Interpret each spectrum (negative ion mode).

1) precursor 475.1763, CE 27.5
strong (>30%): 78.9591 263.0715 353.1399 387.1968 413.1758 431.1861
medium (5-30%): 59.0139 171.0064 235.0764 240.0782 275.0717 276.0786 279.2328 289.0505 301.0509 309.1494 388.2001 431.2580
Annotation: Likely formula C28H28O7 ([M-H]-, ion C28H27O7-).
Fragment ions: 59.0139: C2H3O2-; 235.0764: C16H11O2-; 263.0715: C17H11O3-; 275.0717: C18H11O3-; 309.1494: C20H21O3- loss of C8H6O4; 353.1399: C21H21O5- loss of C7H6O2; 387.1968: C26H27O3- loss of C2O4; 413.1758: C27H25O4- loss of CH2O3; 431.1861: C27H27O5- loss of CO2

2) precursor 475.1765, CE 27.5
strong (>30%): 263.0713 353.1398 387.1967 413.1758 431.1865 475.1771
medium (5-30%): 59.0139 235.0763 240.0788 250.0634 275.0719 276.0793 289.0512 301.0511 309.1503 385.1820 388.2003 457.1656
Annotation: Likely formula C28H28O7 ([M-H]-, ion C28H27O7-).
Fragment ions: 59.0139: C2H3O2-; 235.0763: C16H11O2-; 240.0788: C15H12O3-•; 263.0713: C17H11O3-; 275.0719: C18H11O3-; 276.0793: C18H12O3-•; 309.1503: C20H21O3- loss of C8H6O4; 353.1398: C21H21O5- loss of C7H6O2; 385.1820: C26H25O3- loss of C2H2O4; 387.1967: C26H27O3- loss of C2O4; 413.1758: C27H25O4- loss of CH2O3; 431.1865: C27H27O5- loss of CO2; 457.1656: C28H25O6- loss of H2O; 475.1771: C28H27O7- (precursor)

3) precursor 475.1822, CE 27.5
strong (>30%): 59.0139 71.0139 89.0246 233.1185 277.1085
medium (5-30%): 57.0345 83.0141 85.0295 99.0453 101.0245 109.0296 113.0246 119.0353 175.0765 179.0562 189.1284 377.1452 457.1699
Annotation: Likely formula C21H32O12 ([M-H]-, ion C21H31O12-).
Fragment ions: 57.0345: C3H5O-; 59.0139: C2H3O2-; 71.0139: C3H3O2-; 83.0141: C4H3O2-; 85.0295: C4H5O2-; 89.0246: C3H5O3-; 99.0453: C5H7O2-; 101.0245: C4H5O3-; 109.0296: C6H5O2-; 113.0246: C5H5O3-; 119.0353: C4H7O4-; 175.0765: C11H11O2-; 179.0562: C6H11O6-; 189.1284: C13H17O-; 233.1185: C14H17O3-; 277.1085: C15H17O5- loss of C6H14O7; 377.1452: C16H25O10- loss of C5H6O2

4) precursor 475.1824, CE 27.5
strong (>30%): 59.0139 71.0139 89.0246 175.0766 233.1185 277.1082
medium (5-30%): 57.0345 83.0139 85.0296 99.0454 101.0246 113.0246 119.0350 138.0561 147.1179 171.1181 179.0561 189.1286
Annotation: Likely formula C21H32O12 ([M-H]-, ion C21H31O12-).
Fragment ions: 57.0345: C3H5O-; 59.0139: C2H3O2-; 71.0139: C3H3O2-; 83.0139: C4H3O2-; 85.0296: C4H5O2-; 89.0246: C3H5O3-; 99.0454: C5H7O2-; 101.0246: C4H5O3-; 113.0246: C5H5O3-; 119.0350: C4H7O4-; 147.1179: C11H15-; 171.1181: C13H15-; 175.0766: C11H11O2-; 179.0561: C6H11O6-; 189.1286: C13H17O-; 233.1185: C14H17O3-; 277.1082: C15H17O5- loss of C6H14O7

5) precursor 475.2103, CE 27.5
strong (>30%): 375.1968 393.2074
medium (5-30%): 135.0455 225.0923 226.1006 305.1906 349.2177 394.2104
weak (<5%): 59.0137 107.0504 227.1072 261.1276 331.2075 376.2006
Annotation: Formula only (level 4): C20H31F3N6O2S, [M-H]-.
Fragment ions: 226.1006: C10H13FN3O2-

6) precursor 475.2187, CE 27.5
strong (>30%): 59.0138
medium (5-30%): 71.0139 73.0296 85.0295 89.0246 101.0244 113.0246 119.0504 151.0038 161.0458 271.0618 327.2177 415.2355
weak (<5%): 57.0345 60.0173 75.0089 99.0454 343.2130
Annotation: Level 3: related to the [M-H]- ion of Geranyl 6-O-alpha-L-arabinofuranosyl-beta-D-glucopyranoside, CC(C)=CCCC(C)=CCOC1OC(COC2OC(CO)C(O)C2O)C(O)C(O)C1O, with +CO (+27.9949 Da). Ion C22H35O11-, neutral C22H36O11. Treat the relationship as a lead only.
Fragment ions: 57.0345: C3H5O-; 59.0138: C2H3O2-; 71.0139: C3H3O2-; 73.0296: C3H5O2-; 85.0295: C4H5O2-; 89.0246: C3H5O3-; 101.0244: C4H5O3-; 113.0246: C5H5O3-

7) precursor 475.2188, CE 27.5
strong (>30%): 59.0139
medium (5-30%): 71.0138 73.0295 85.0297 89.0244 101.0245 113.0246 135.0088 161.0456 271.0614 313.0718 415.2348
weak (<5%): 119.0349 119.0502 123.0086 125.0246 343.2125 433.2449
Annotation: The ion is C22H35O11-.
Fragment ions: 59.0139: C2H3O2-; 71.0138: C3H3O2-; 73.0295: C3H5O2-; 85.0297: C4H5O2-; 89.0244: C3H5O3-; 101.0245: C4H5O3-; 113.0246: C5H5O3-; 161.0456: C6H9O5-; 343.2125: C18H31O6- loss of C4H4O5

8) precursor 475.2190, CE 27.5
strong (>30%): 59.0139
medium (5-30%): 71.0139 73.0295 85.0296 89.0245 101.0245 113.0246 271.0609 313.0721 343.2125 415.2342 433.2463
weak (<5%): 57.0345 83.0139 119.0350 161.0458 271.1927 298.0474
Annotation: Likely formula C22H36O11 ([M-H]-, ion C22H35O11-).
Fragment ions: 59.0139: C2H3O2-; 71.0139: C3H3O2-; 73.0295: C3H5O2-; 85.0296: C4H5O2-; 89.0245: C3H5O3-; 101.0245: C4H5O3-; 113.0246: C5H5O3-; 161.0458: C6H9O5-; 271.1927: C15H27O4-; 343.2125: C18H31O6- loss of C4H4O5

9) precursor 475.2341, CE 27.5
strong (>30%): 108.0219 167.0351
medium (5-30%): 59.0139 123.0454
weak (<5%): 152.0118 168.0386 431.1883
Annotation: Likely formula C26H36O8 ([M-H]-, ion C26H35O8-).
Fragment ions: 59.0139: C2H3O2-; 108.0219: C6H4O2-•; 123.0454: C7H7O2-; 167.0351: C8H7O4-

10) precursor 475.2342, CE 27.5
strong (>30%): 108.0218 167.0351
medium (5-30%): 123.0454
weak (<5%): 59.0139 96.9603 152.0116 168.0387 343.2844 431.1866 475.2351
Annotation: Likely formula C26H36O8 ([M-H]-, ion C26H35O8-).
Fragment ions: 59.0139: C2H3O2-; 108.0218: C6H4O2-•; 123.0454: C7H7O2-; 167.0351: C8H7O4-; 475.2351: C26H35O8- (precursor)

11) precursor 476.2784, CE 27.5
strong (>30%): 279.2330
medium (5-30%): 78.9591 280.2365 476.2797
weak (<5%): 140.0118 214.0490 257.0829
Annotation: LPE 18:2, C23H44NO7P, [M-H]-; lysophosphatidylethanolamine by its class-specific fragments. The chain is known only by its carbons and double bonds.
Fragment ions: 78.9591: O3P-; 279.2330: C18H31O2- loss of C5H12NO5P; 476.2797: C23H43NO7P- (precursor)

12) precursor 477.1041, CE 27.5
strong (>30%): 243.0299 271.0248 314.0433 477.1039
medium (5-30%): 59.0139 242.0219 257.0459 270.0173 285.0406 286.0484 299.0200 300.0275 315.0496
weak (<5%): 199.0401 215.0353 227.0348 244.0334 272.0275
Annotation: Neutral formula C22H22O12 ([M-H]-); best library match Isorhamnetin-3-O-glucoside, SMILES COc1cc(-c2oc3cc(O)cc(O)c3c(=O)c2OC2OC(CO)C(O)C(O)C2O)ccc1O. Regioisomers cannot be ruled out by MS2. Compound class: Flavonoids.
Fragment ions: 199.0401: C12H7O3-; 215.0353: C12H7O4-; 227.0348: C13H7O4-; 243.0299: C13H7O5-; 257.0459: C14H9O5-; 285.0406: C15H9O6- loss of C7H12O6; 286.0484: C15H10O6-•; 300.0275: C15H8O7-•; 314.0433: C16H10O7-•; 477.1039: C22H21O12- (precursor)

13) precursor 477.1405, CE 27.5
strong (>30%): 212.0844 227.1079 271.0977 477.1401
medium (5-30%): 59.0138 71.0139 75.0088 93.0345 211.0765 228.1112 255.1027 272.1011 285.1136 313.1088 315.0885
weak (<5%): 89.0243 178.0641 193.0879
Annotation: Likely formula C23H26O11 ([M-H]-, ion C23H25O11-).
Fragment ions: 59.0138: C2H3O2-; 71.0139: C3H3O2-; 75.0088: C2H3O3-; 93.0345: C6H5O-; 211.0765: C14H11O2-; 212.0844: C14H12O2-•; 227.1079: C15H15O2-; 255.1027: C16H15O3-; 271.0977: C16H15O4-; 285.1136: C17H17O4- loss of C6H8O7; 313.1088: C18H17O5- loss of C5H8O6; 315.0885: C17H15O6- loss of C6H10O5; 477.1401: C23H25O11- (precursor)

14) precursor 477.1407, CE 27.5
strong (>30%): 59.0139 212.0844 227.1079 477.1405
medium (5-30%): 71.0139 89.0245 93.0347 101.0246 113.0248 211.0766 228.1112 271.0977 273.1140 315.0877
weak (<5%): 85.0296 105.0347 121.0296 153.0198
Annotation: Likely formula C23H26O11 ([M-H]-, ion C23H25O11-).
Fragment ions: 59.0139: C2H3O2-; 71.0139: C3H3O2-; 85.0296: C4H5O2-; 89.0245: C3H5O3-; 93.0347: C6H5O-; 101.0246: C4H5O3-; 105.0347: C7H5O-; 113.0248: C5H5O3-; 121.0296: C7H5O2-; 153.0198: C7H5O4-; 211.0766: C14H11O2-; 212.0844: C14H12O2-•; 227.1079: C15H15O2-; 271.0977: C16H15O4-; 273.1140: C16H17O4-; 315.0877: C17H15O6- loss of C6H10O5; 477.1405: C23H25O11- (precursor)

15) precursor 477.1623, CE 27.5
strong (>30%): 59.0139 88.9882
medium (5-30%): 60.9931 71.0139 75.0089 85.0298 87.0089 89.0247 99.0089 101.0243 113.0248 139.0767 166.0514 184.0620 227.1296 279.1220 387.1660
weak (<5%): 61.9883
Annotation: The ion is C20H29O13-.
Fragment ions: 59.0139: C2H3O2-; 60.9931: CHO3-; 71.0139: C3H3O2-; 75.0089: C2H3O3-; 85.0298: C4H5O2-; 87.0089: C3H3O3-; 88.9882: C2HO4-; 89.0247: C3H5O3-; 99.0089: C4H3O3-; 101.0243: C4H5O3-; 113.0248: C5H5O3-; 139.0767: C8H11O2-; 227.1296: C12H19O4-; 387.1660: C18H27O9- loss of C2H2O4

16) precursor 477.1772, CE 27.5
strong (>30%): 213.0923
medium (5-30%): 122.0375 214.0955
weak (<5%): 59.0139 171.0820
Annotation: Ion formula probably C24H29O10-.
Fragment ions: 59.0139: C2H3O2-; 171.0820: C12H11O-; 213.0923: C14H13O2-

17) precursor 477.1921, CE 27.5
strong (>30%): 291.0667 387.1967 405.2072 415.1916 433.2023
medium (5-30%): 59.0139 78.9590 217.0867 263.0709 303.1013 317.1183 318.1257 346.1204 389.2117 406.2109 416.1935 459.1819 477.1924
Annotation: Likely formula C28H30O7 ([M-H]-, ion C28H29O7-).
Fragment ions: 59.0139: C2H3O2-; 217.0867: C13H13O3-; 263.0709: C17H11O3-; 291.0667: C18H11O4- loss of C10H18O3; 317.1183: C21H17O3- loss of C7H12O4; 318.1257: C21H18O3-•; 387.1967: C26H27O3- loss of C2H2O4; 389.2117: C26H29O3- loss of C2O4; 405.2072: C26H29O4- loss of C2O3; 415.1916: C27H27O4- loss of CH2O3; 433.2023: C27H29O5- loss of CO2; 459.1819: C28H27O6- loss of H2O; 477.1924: C28H29O7- (precursor)

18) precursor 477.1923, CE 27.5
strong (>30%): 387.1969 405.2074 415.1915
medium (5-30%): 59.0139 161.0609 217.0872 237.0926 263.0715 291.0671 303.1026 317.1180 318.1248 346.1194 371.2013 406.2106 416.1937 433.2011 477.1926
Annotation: Likely formula C28H30O7 ([M-H]-, ion C28H29O7-).
Fragment ions: 59.0139: C2H3O2-; 161.0609: C10H9O2-; 217.0872: C13H13O3-; 237.0926: C16H13O2-; 263.0715: C17H11O3-; 291.0671: C18H11O4- loss of C10H18O3; 303.1026: C20H15O3- loss of C8H14O4; 317.1180: C21H17O3- loss of C7H12O4; 371.2013: C26H27O2- loss of C2H2O5; 387.1969: C26H27O3- loss of C2H2O4; 405.2074: C26H29O4- loss of C2O3; 415.1915: C27H27O4- loss of CH2O3; 477.1926: C28H29O7- (precursor)

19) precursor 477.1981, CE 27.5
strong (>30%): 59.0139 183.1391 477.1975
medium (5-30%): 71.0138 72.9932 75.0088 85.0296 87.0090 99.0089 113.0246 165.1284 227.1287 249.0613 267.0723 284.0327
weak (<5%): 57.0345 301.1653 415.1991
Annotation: The ion is C21H33O12-.
Fragment ions: 57.0345: C3H5O-; 59.0139: C2H3O2-; 71.0138: C3H3O2-; 72.9932: C2HO3-; 75.0088: C2H3O3-; 85.0296: C4H5O2-; 87.0090: C3H3O3-; 99.0089: C4H3O3-; 113.0246: C5H5O3-; 165.1284: C11H17O-; 183.1391: C11H19O2-; 227.1287: C12H19O4-; 249.0613: C9H13O8-; 267.0723: C9H15O9-; 301.1653: C15H25O6- loss of C6H8O6; 415.1991: C20H31O9- loss of CH2O3; 477.1975: C21H33O12- (precursor)

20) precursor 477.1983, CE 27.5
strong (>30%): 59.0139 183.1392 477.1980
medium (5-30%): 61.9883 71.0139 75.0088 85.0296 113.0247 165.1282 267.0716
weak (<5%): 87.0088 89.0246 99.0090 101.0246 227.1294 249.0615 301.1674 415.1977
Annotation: Likely formula C21H34O12 ([M-H]-, ion C21H33O12-).
Fragment ions: 59.0139: C2H3O2-; 71.0139: C3H3O2-; 75.0088: C2H3O3-; 85.0296: C4H5O2-; 87.0088: C3H3O3-; 89.0246: C3H5O3-; 99.0090: C4H3O3-; 113.0247: C5H5O3-; 165.1282: C11H17O-; 183.1392: C11H19O2-; 227.1294: C12H19O4-; 267.0716: C9H15O9-; 415.1977: C20H31O9- loss of CH2O3; 477.1980: C21H33O12- (precursor)

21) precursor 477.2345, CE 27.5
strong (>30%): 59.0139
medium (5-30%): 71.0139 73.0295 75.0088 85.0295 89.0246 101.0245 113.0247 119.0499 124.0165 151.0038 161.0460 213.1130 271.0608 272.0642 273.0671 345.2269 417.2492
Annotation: The ion is C22H37O11-.
Fragment ions: 59.0139: C2H3O2-; 71.0139: C3H3O2-; 73.0295: C3H5O2-; 75.0088: C2H3O3-; 85.0295: C4H5O2-; 89.0246: C3H5O3-; 101.0245: C4H5O3-; 113.0247: C5H5O3-; 119.0499: C8H7O-; 161.0460: C6H9O5-; 213.1130: C11H17O4-

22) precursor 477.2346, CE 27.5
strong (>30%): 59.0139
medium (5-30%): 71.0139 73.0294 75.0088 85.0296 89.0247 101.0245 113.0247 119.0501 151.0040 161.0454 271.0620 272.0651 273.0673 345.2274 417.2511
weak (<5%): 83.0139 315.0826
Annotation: The ion is C22H37O11-.
Fragment ions: 59.0139: C2H3O2-; 71.0139: C3H3O2-; 73.0294: C3H5O2-; 75.0088: C2H3O3-; 83.0139: C4H3O2-; 85.0296: C4H5O2-; 89.0247: C3H5O3-; 101.0245: C4H5O3-; 113.0247: C5H5O3-; 119.0501: C8H7O-; 161.0454: C6H9O5-

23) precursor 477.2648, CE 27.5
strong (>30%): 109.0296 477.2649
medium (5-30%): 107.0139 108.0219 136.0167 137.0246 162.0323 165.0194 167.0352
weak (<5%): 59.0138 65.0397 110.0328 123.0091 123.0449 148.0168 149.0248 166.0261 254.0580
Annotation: Ion formula probably C30H37O5-.
Fragment ions: 59.0138: C2H3O2-; 65.0397: C5H5-; 108.0219: C6H4O2-•; 109.0296: C6H5O2-; 136.0167: C7H4O3-•; 137.0246: C7H5O3-; 149.0248: C8H5O3-; 162.0323: C9H6O3-•; 165.0194: C8H5O4-; 167.0352: C8H7O4-; 477.2649: C30H37O5- (precursor)

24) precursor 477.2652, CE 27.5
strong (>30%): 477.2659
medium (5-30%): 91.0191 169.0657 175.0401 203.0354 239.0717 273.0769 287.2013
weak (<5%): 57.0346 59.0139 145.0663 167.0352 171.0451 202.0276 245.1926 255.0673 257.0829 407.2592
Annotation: Best formula C30H38O5 as [M-H]-; not identified further.
Fragment ions: 57.0346: C3H5O-; 59.0139: C2H3O2-; 145.0663: C10H9O-; 167.0352: C8H7O4-; 169.0657: C12H9O-; 171.0451: C11H7O2-; 175.0401: C10H7O3-; 202.0276: C11H6O4-•; 203.0354: C11H7O4-; 239.0717: C15H11O3-; 255.0673: C15H11O4-; 257.0829: C15H13O4-; 273.0769: C15H13O5-; 287.2013: C19H27O2- loss of C11H10O3; 407.2592: C27H35O3- loss of C3H2O2; 477.2659: C30H37O5- (precursor)

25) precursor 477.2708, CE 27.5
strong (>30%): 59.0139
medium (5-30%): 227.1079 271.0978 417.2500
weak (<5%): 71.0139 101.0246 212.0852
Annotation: The ion is C23H41O10-. Likely class: Prenol lipids.
Fragment ions: 59.0139: C2H3O2-; 227.1079: C15H15O2-; 417.2500: C21H37O8- loss of C2H4O2

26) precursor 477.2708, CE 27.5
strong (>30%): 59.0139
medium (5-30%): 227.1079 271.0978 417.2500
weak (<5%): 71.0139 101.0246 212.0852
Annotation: The ion is C23H41O10-. Likely class: Prenol lipids.
Fragment ions: 59.0139: C2H3O2-; 227.1079: C15H15O2-; 417.2500: C21H37O8- loss of C2H4O2

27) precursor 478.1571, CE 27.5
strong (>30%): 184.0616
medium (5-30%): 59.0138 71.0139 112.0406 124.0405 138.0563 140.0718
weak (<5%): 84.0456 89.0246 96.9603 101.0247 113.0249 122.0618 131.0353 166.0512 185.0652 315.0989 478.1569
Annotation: Ion formula probably C19H28NO13-.
Fragment ions: 59.0138: C2H3O2-; 71.0139: C3H3O2-; 89.0246: C3H5O3-; 112.0406: C5H6NO2-; 124.0405: C6H6NO2-; 138.0563: C7H8NO2-; 140.0718: C7H10NO2-; 184.0616: C8H10NO4-; 478.1569: C19H28NO13- (precursor)

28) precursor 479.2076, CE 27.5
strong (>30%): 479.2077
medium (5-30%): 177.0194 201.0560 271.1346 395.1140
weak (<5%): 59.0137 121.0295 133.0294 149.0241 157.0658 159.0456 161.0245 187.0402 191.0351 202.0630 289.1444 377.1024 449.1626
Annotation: Likely formula C28H32O7 ([M-H]-, ion C28H31O7-).
Fragment ions: 59.0137: C2H3O2-; 121.0295: C7H5O2-; 133.0294: C8H5O2-; 149.0241: C8H5O3-; 157.0658: C11H9O-; 159.0456: C10H7O2-; 161.0245: C9H5O3-; 177.0194: C9H5O4-; 187.0402: C11H7O3-; 191.0351: C10H7O4-; 201.0560: C12H9O3-; 202.0630: C12H10O3-•; 271.1346: C17H19O3-; 289.1444: C17H21O4- loss of C11H10O3; 395.1140: C22H19O7- loss of C6H12; 479.2077: C28H31O7- (precursor)

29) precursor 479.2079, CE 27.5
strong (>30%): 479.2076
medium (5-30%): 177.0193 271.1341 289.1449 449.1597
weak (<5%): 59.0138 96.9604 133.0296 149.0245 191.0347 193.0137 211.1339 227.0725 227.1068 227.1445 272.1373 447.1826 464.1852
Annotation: Likely formula C28H32O7 ([M-H]-, ion C28H31O7-).
Fragment ions: 59.0138: C2H3O2-; 133.0296: C8H5O2-; 149.0245: C8H5O3-; 177.0193: C9H5O4-; 191.0347: C10H7O4-; 193.0137: C9H5O5-; 211.1339: C12H19O3-; 227.0725: C14H11O3-; 227.1445: C16H19O-; 271.1341: C17H19O3-; 289.1449: C17H21O4- loss of C11H10O3; 447.1826: C27H27O6- loss of CH4O; 464.1852: C27H28O7-•; 479.2076: C28H31O7- (precursor)

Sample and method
Organism listed for the study: Amorpha fruticosa
Acquired on: Q Exactive
Title: Reference metabolome of Amorpha fruticosa, several tissues, redundant spectra removed
